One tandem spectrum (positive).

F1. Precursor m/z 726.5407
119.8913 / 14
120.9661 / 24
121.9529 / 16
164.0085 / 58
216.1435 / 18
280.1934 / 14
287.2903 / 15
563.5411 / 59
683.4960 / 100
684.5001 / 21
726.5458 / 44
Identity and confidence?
Lipid PE O-34:1 (C39H78NO7P, [M+Na]+); chains and positions are not fixed. Observed at 15.4 min. CE 30.
Peaks:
- 164.0085 = C2H8NNaO4P+
- 683.4960 = C37H73NaO7P+ loss of C2H5N
- 726.5458 = C39H78NNaO7P+ (precursor)

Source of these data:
Species: Caenorhabditis elegans
MS platform: Thermo Orbitrap ID-X Tribrid
This injection: time: day 1 adult; material: whole worms (day 1 adults); medium: NGM plates with OP50, 51 mM NaCl; method: positive mode lipidomics, C18; genotype: osm-8(dr170) ptr-23(dr180) double mutant; chromatography: Reversed phase; Thermo Accucore Vanquish C18+ UHPLC (100 x 2.1mm, 1.5um)
Study: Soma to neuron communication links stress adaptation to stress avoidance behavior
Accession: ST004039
